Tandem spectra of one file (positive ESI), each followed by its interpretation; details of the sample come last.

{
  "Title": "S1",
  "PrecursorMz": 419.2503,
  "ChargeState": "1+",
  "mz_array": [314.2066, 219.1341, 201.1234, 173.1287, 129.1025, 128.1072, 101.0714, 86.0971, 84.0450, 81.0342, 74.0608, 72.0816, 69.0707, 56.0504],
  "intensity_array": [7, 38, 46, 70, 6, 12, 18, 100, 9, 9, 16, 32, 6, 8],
  "annotation": ["", "C9H19N2O4+", "C9H17N2O3+", "C8H17N2O2+", "C6H13N2O+", "C7H14NO+", "C4H9N2O+", "C5H12N+", "C4H6NO+", "C5H5O+", "C3H8NO+", "C4H10N+", "C5H9+", "C3H6N+"]
}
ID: C18H35N4O7+; most likely C18H34N4O7 as [M+H]+. No structure assigned. Class: Polypeptides. CE 27.5.

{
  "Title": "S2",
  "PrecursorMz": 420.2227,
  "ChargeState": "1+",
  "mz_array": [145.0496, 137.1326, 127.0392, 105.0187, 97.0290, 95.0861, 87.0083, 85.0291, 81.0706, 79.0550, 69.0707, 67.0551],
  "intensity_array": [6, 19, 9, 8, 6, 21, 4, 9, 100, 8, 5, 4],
  "annotation": ["C6H9O4+", "C10H17+", "C6H7O3+", "C3H5O4+", "C5H5O2+", "C7H11+", "", "C4H5O2+", "C6H9+", "C6H7+", "C5H9+", "C5H7+"]
}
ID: C19H34NO9+; most likely C19H30O9 as [M+NH4]+. No structure assigned. CE 27.5.
Candidates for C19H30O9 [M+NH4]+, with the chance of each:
  0.44 C=CC(C)(CCC=C(C)C)OC1OC(COC(=O)CC(=O)O)C(O)C(O)C1O
  0.33 CC(C)=CCCC(C)=CCOC1OC(COC(=O)CC(=O)O)C(O)C(O)C1O
  0.23 something else

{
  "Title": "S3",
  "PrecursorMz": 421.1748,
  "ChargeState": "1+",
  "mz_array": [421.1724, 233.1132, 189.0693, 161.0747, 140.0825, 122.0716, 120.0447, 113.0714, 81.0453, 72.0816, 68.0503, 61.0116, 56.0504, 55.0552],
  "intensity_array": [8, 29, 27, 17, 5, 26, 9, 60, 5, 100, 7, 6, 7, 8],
  "annotation": ["precursor", "C9H17N2O5+", "C7H13N2O2S+", "C6H13N2OS+", "C6H10N3O+", "C6H8N3+", "C7H6NO+", "C5H9N2O+", "C4H5N2+", "C4H10N+", "C4H6N+", "C2H5S+", "C3H6N+", "C4H7+"]
}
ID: C16H29N4O7S+; most likely C16H28N4O7S as [M+H]+. No structure assigned. CE 27.5.
Candidates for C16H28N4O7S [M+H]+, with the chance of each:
  0.16 CSCCC(NC(=O)CN)C(=O)NC(C(=O)NC(CC(=O)O)C(=O)O)C(C)C (in silico)
  0.84 something else

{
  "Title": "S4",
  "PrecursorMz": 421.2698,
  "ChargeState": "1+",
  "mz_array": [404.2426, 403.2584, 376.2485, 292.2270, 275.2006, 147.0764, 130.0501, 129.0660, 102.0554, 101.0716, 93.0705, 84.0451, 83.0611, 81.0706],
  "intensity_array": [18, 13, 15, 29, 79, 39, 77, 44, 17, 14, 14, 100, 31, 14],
  "annotation": ["", "", "", "", "C18H27O2+", "C5H11N2O3+", "C5H8NO3+", "C5H9N2O2+", "C4H8NO2+", "C4H9N2O+", "C7H9+", "C4H6NO+", "C4H7N2+", "C6H9+"]
}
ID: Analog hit: FA 18:3 amide of glutamine | [M+H]+ | delta +13.9793 | +O -H2. Formula C23H36N2O5, [M+H]+. Treat the relationship as a lead only. CE 27.5.

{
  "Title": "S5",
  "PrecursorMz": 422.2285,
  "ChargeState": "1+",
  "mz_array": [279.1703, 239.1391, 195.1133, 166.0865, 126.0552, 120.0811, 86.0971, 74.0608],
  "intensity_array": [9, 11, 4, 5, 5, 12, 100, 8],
  "annotation": ["C15H23N2O3+", "C12H19N2O3+", "", "C9H12NO2+", "C6H8NO2+", "C8H10N+", "C5H12N+", "C3H8NO+"]
}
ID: C21H32N3O6+; most likely C21H31N3O6 as [M+H]+. No structure assigned. CE 27.5.
Candidates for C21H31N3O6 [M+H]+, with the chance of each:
  0.21 CC(=O)NC(C(=O)NC(CC(C)C)C(=O)NC(Cc1ccccc1)C(=O)O)C(C)O (in silico)
  0.79 something else

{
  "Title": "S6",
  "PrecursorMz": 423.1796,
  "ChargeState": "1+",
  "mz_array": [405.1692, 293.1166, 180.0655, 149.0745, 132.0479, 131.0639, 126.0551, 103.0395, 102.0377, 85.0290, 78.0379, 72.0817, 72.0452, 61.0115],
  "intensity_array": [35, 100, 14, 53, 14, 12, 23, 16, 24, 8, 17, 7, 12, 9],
  "annotation": ["C17H29N2O7S+ (H2O lost)", "C11H21N2O5S+", "C9H10NO3+", "C5H13N2OS+", "C5H10NOS+", "C5H11N2S+", "C6H8NO2+", "C4H7O3+", "C4H8NS+", "C4H5O2+", "C2H8NS+", "C4H10N+", "C3H6NO+", "C2H5S+"]
}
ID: C17H31N2O8S+; most likely C17H30N2O8S as [M+H]+. No structure assigned. CE 27.5.
Candidates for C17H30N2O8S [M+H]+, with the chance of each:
  0.11 CC(C)(CO)C(O)C(=O)NCCC(=O)NCCSC(=O)CC(O)CCC(=O)O
  0.05 CC(O)(CC(=O)O)CC(=O)SCCNC(=O)CCNC(=O)C(O)C(C)(C)CO (in silico)
  0.84 something else

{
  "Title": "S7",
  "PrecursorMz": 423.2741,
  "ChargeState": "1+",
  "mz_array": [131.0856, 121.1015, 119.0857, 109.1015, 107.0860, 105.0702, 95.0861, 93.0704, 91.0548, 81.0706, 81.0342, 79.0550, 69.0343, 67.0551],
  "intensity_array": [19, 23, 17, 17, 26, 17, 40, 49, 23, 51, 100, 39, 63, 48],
  "annotation": ["C10H11+", "C9H13+", "C9H11+", "C8H13+", "C8H11+", "C8H9+", "C7H11+", "C7H9+", "C7H7+", "C6H9+", "C5H5O+", "C6H7+", "C4H5O+", "C5H7+"]
}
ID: The ion is C24H39O6+. CE 27.5.

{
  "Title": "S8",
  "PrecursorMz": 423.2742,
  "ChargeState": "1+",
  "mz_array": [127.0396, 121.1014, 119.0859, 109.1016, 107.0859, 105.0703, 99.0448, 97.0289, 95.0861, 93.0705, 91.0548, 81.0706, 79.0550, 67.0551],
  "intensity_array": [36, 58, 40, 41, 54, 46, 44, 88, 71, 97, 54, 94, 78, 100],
  "annotation": ["C6H7O3+", "C9H13+", "C9H11+", "C8H13+", "C8H11+", "C8H9+", "C5H7O2+", "C5H5O2+", "C7H11+", "C7H9+", "C7H7+", "C6H9+", "C6H7+", "C5H7+"]
}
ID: The ion is C24H39O6+. CE 27.5.

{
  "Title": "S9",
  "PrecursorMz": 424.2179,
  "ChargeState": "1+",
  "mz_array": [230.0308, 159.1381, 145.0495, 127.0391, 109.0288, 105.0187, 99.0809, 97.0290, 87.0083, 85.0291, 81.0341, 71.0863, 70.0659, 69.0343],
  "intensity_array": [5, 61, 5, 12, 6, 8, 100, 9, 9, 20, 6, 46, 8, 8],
  "annotation": ["C8H8NO7+", "C9H19O2+", "C6H9O4+", "C6H7O3+", "C6H5O2+", "C3H5O4+", "C6H11O+", "C5H5O2+", "C3H3O3+", "C4H5O2+", "C5H5O+", "C5H11+", "", "C4H5O+"]
}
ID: C18H34NO10+; most likely C18H30O10 as [M+NH4]+. No structure assigned. Class: Fatty Acyls. CE 27.5.

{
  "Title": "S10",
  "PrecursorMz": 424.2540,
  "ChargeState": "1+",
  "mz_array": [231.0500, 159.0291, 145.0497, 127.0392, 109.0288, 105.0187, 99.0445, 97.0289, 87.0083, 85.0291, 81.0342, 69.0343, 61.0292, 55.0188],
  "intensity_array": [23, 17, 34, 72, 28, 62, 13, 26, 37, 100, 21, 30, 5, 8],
  "annotation": ["C9H11O7+", "C6H7O5+", "C6H9O4+", "C6H7O3+", "C6H5O2+", "C3H5O4+", "C5H7O2+", "C5H5O2+", "C3H3O3+", "C4H5O2+", "C5H5O+", "C4H5O+", "C2H5O2+", "C3H3O+"]
}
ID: C19H38NO9+; most likely C19H34O9 as [M+NH4]+. No structure assigned. Class: Fatty Acyls. CE 27.5.

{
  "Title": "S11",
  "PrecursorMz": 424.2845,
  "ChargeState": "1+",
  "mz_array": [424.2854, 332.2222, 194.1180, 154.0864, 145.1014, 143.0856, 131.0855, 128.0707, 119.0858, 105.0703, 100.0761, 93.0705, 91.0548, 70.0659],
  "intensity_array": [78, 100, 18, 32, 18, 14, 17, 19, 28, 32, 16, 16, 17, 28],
  "annotation": ["precursor", "C20H30NO3+ (C7H8 lost)", "C11H16NO2+", "C8H12NO2+", "C11H13+", "C11H11+", "C10H11+", "C6H10NO2+", "C9H11+", "C8H9+", "C5H10NO+", "C7H9+", "C7H7+", "C4H8N+"]
}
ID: The ion is C27H38NO3+. CE 27.5.

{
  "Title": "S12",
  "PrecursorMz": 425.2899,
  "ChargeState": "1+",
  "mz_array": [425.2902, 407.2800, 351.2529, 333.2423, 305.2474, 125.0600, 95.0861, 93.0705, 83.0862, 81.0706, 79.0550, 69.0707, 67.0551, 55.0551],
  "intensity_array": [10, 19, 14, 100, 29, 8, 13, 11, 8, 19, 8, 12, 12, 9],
  "annotation": ["precursor", "C24H39O5+ (H2O lost)", "C21H35O4+ (C3H6O2 lost)", "C21H33O3+ (C3H8O3 lost)", "C20H33O2+", "C7H9O2+", "C7H11+", "C7H9+", "C6H11+", "C6H9+", "C6H7+", "C5H9+", "C5H7+", "C4H7+"]
}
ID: C24H41O6+; most likely C24H40O6 as [M+H]+. No structure assigned. CE 27.5.

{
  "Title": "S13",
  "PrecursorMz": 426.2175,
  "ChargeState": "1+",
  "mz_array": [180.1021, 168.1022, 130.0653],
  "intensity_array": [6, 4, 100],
  "annotation": ["C10H14NO2+", "C9H14NO2+", "C9H8N+"]
}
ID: C27H28N3O2+; most likely C27H27N3O2 as [M+H]+. No structure assigned. CE 27.5.

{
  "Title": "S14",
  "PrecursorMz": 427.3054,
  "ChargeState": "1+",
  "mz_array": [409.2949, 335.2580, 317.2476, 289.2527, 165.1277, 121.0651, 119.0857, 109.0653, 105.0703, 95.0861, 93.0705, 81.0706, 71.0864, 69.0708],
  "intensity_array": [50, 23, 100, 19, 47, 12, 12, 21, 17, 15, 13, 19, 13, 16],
  "annotation": ["C24H41O5+ (H2O lost)", "C21H35O3+ (C3H8O3 lost)", "C21H33O2+", "C20H33O+", "C11H17O+", "C8H9O+", "C9H11+", "C7H9O+", "C8H9+", "C7H11+", "C7H9+", "C6H9+", "C5H11+", "C5H9+"]
}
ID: C24H43O6+; most likely C24H42O6 as [M+H]+. No structure assigned. CE 27.5.

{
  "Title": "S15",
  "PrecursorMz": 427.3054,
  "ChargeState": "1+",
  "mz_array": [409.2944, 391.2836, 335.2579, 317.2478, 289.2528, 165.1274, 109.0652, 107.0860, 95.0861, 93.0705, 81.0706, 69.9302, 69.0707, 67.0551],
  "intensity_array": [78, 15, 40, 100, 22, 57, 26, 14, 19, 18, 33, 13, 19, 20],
  "annotation": ["", "", "C21H35O3+ (C3H8O3 lost)", "C21H33O2+", "C20H33O+", "C11H17O+", "C7H9O+", "C8H11+", "C7H11+", "C7H9+", "C6H9+", "", "C5H9+", "C5H7+"]
}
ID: C24H43O6+; most likely C24H42O6 as [M+H]+. No structure assigned. CE 27.5.

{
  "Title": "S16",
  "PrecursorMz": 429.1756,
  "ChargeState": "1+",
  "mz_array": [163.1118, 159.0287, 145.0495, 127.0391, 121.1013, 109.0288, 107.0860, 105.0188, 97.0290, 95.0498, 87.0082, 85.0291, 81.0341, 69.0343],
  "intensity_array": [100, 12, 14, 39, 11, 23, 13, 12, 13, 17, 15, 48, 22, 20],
  "annotation": ["C11H15O+", "C6H7O5+", "C6H9O4+", "C6H7O3+", "C9H13+", "C6H5O2+", "C8H11+", "C3H5O4+", "C5H5O2+", "C6H7O+", "C3H3O3+", "C4H5O2+", "C5H5O+", "C4H5O+"]
}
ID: Level 4: C20H28O10 | [M+H]+. CE 27.5.

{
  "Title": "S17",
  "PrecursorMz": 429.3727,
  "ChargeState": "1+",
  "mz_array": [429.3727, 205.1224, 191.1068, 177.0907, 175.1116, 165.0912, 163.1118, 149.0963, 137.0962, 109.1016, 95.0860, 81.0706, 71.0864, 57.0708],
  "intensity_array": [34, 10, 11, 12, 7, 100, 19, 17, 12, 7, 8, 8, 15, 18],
  "annotation": ["precursor", "C13H17O2+", "C12H15O2+", "C11H13O2+", "C12H15O+", "C10H13O2+", "C11H15O+", "C10H13O+", "C9H13O+", "C8H13+", "C7H11+", "C6H9+", "C5H11+", "C4H9+"]
}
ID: The ion is C29H49O2+. Class: Prenol lipids. CE 27.5.

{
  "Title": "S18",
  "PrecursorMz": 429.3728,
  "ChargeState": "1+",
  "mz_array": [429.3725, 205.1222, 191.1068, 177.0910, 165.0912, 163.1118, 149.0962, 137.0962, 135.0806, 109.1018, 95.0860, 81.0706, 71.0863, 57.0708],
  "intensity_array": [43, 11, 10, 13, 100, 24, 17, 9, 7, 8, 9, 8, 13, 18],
  "annotation": ["precursor", "C13H17O2+", "C12H15O2+", "C11H13O2+", "C10H13O2+", "C11H15O+", "C10H13O+", "C9H13O+", "C9H11O+", "C8H13+", "C7H11+", "C6H9+", "C5H11+", "C4H9+"]
}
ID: The ion is C29H49O2+. Class: Prenol lipids. CE 27.5.

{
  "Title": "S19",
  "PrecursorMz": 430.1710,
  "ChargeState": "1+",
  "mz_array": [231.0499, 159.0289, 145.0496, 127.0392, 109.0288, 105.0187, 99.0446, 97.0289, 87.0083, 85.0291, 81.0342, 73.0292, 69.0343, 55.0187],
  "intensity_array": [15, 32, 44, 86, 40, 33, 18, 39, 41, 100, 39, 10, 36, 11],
  "annotation": ["C9H11O7+", "C6H7O5+", "C6H9O4+", "C6H7O3+", "C6H5O2+", "C3H5O4+", "C5H7O2+", "C5H5O2+", "C3H3O3+", "C4H5O2+", "C5H5O+", "C3H5O2+", "C4H5O+", "C3H3O+"]
}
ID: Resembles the [M+NH4]+ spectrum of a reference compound (Cc1cc(OC2OC(COC(=O)CC(=O)O)C(O)C(O)C2O)c(C(C)C)cc1O, m/z 432.1864); the precursor differs by -H2. Formula C19H24O10, [M+NH4]+. CE 27.5.

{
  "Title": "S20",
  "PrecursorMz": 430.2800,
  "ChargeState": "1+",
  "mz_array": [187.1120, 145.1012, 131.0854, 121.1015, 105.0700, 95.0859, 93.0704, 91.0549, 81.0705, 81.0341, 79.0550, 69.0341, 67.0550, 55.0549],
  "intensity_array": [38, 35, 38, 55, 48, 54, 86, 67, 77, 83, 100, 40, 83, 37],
  "annotation": ["C13H15O+", "C11H13+", "C10H11+", "C9H13+", "C8H9+", "C7H11+", "C7H9+", "C7H7+", "C6H9+", "C5H5O+", "C6H7+", "C4H5O+", "C5H7+", "C4H7+"]
}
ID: C22H40NO7+; most likely C22H36O7 as [M+NH4]+. No structure assigned. CE 27.5.

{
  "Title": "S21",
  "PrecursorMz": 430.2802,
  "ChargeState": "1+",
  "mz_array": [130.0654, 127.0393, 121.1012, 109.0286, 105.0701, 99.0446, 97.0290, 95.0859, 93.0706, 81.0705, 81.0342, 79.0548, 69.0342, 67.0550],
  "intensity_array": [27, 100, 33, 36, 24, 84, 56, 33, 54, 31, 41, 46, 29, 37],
  "annotation": ["", "C6H7O3+", "C9H13+", "C6H5O2+", "C8H9+", "C5H7O2+", "C5H5O2+", "C7H11+", "C7H9+", "C6H9+", "C5H5O+", "C6H7+", "C4H5O+", "C5H7+"]
}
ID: The ion is C22H40NO7+. CE 27.5.

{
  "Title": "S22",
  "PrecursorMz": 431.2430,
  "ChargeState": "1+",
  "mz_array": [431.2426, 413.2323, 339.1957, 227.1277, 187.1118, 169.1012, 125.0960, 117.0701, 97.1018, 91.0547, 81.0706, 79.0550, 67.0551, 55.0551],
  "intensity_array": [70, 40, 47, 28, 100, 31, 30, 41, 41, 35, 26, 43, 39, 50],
  "annotation": ["precursor", "C25H33O5+ (H2O lost)", "C22H27O3+ (C3H8O3 lost)", "C12H19O4+", "C13H15O+", "C13H13+", "C8H13O+", "C9H9+", "C7H13+", "C7H7+", "C6H9+", "C6H7+", "C5H7+", "C4H7+"]
}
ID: The ion is C25H35O6+. CE 27.5.

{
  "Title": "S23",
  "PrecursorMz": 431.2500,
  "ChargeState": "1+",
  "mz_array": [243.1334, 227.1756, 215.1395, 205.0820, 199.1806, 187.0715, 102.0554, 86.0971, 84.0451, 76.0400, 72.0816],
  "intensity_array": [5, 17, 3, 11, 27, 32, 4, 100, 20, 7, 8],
  "annotation": ["", "C12H23N2O2+", "", "C7H13N2O5+", "C11H23N2O+", "C7H11N2O4+", "C4H8NO2+", "C5H12N+", "C4H6NO+", "C2H6NO2+", "C4H10N+"]
}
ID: C19H35N4O7+; most likely C19H34N4O7 as [M+H]+. No structure assigned. Class: Polypeptides. CE 27.5.

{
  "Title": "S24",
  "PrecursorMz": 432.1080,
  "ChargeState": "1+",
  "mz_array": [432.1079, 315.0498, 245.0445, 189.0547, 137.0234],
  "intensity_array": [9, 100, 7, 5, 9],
  "annotation": ["precursor", "C16H11O7+", "C13H9O5+", "C11H9O3+", "C7H5O3+"]
}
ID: Formula only (level 4): C24H17NO7, [M+H]+. CE 27.5.

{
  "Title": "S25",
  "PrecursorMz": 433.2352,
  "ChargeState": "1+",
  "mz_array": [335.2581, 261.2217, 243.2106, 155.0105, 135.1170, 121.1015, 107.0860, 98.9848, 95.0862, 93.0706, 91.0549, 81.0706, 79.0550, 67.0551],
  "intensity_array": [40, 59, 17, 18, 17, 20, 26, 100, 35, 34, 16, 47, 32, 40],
  "annotation": ["C21H35O3+ (H3PO4 lost)", "C18H29O+", "C18H27+", "C3H8O5P+", "C10H15+", "C9H13+", "C8H11+", "H4O4P+", "C7H11+", "C7H9+", "C7H7+", "C6H9+", "C6H7+", "C5H7+"]
}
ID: C21H38O7P+; most likely C21H37O7P as [M+H]+. No structure assigned. Class: Glycerophospholipids. CE 27.5.

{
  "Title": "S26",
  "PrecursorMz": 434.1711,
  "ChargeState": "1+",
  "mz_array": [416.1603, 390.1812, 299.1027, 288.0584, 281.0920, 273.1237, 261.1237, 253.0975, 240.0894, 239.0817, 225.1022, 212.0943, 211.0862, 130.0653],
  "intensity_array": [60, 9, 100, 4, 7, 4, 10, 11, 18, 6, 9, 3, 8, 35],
  "annotation": ["C24H22N3O4+ (H2O lost)", "C23H24N3O3+ (CO2 lost)", "C16H15N2O4+", "", "C16H13N2O3+", "C15H17N2O3+", "C14H17N2O3+", "C15H13N2O2+", "C14H12N2O2+•", "C14H11N2O2+", "C14H13N2O+", "", "C13H11N2O+", "C9H8N+"]
}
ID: C24H24N3O5+; most likely C24H23N3O5 as [M+H]+. No structure assigned. CE 27.5.

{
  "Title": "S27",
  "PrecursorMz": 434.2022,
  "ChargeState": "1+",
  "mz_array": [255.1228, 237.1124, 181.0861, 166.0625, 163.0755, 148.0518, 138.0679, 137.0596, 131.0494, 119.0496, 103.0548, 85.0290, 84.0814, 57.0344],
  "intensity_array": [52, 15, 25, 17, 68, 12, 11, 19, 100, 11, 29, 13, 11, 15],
  "annotation": ["C13H19O5+", "C13H17O4+", "C10H13O3+", "C9H10O3+•", "C10H11O2+", "C9H8O2+•", "C8H10O2+•", "C8H9O2+", "C9H7O+", "C8H7O+", "C8H7+", "C4H5O2+", "", "C3H5O+"]
}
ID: The ion is C19H32NO10+. CE 27.5.

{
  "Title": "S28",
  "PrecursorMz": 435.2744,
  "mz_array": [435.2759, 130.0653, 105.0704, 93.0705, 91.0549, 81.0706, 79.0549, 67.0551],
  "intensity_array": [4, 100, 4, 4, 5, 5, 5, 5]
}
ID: No annotation. CE 27.5.

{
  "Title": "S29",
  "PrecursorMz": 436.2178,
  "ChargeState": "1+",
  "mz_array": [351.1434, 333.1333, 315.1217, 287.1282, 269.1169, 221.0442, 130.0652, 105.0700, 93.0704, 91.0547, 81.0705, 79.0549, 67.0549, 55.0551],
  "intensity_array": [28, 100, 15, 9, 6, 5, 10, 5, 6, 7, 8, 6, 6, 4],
  "annotation": ["", "C18H21O6+", "", "C17H19O4+", "", "C11H9O5+", "", "C8H9+", "C7H9+", "C7H7+", "C6H9+", "C6H7+", "C5H7+", "C4H7+"]
}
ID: C19H34NO10+; most likely C19H30O10 as [M+NH4]+. No structure assigned. CE 27.5.

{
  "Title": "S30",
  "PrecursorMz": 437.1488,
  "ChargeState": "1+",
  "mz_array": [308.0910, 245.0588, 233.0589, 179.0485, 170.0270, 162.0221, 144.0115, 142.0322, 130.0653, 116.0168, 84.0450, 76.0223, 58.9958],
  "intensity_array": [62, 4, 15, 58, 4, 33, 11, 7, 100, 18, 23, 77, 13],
  "annotation": ["", "C9H13N2O4S+", "", "C5H11N2O3S+ (piece *NC(CS)C(=O)NCC(=O)O)", "C7H8NO2S+", "C5H8NO3S+ (piece *C(CS)C(=O)NCC(=O)O)", "C5H6NO2S+", "C6H8NOS+", "C9H8N+ indolylmethyl (quinolinium)", "C4H6NOS+", "C4H6NO+", "C2H6NS+", ""]
}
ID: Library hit: O=C(O)CNC(=O)C(CS)NC(=O)CCC(NCc1c[nH]c2ccccc12)C(=O)O; C19H24N4O6S; [M+H]+. CE 27.5.

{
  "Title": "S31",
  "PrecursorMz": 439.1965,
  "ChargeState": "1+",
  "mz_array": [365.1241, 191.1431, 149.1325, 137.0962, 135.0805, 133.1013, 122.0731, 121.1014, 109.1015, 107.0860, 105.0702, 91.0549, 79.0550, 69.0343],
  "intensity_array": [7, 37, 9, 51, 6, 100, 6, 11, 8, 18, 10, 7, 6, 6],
  "annotation": ["C18H21O8+ (C4H10O lost)", "C13H19O+", "C11H17+", "C9H13O+", "C9H11O+", "C10H13+", "", "C9H13+", "C8H13+", "C8H11+", "C8H9+", "C7H7+", "C6H7+", "C4H5O+"]
}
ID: The ion is C22H31O9+. CE 27.5.

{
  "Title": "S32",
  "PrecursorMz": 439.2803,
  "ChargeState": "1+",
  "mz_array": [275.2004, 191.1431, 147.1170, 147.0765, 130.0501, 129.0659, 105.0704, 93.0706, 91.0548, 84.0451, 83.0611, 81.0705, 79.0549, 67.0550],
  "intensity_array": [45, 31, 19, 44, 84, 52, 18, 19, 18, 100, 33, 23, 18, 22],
  "annotation": ["C18H27O2+", "C13H19O+", "C11H15+", "C5H11N2O3+", "C5H8NO3+", "C5H9N2O2+", "C8H9+", "C7H9+", "C7H7+", "C4H6NO+", "C4H7N2+", "C6H9+", "C6H7+", "C5H7+"]
}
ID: The ion is C23H39N2O6+. Class: Carboxylic acids and derivatives. CE 27.5.

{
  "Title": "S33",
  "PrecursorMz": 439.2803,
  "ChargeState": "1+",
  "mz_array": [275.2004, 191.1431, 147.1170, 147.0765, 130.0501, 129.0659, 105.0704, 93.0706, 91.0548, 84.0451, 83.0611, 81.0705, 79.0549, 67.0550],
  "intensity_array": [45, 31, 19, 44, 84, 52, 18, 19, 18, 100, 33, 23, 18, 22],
  "annotation": ["C18H27O2+", "C13H19O+", "C11H15+", "C5H11N2O3+", "C5H8NO3+", "C5H9N2O2+", "C8H9+", "C7H9+", "C7H7+", "C4H6NO+", "C4H7N2+", "C6H9+", "C6H7+", "C5H7+"]
}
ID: The ion is C23H39N2O6+. Class: Carboxylic acids and derivatives. CE 27.5.

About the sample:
Source given for the study: Raphanus sativus
MS platform: Q Exactive
Data set: Reference metabolome of Raphanus sativus, several tissues, redundant spectra removed
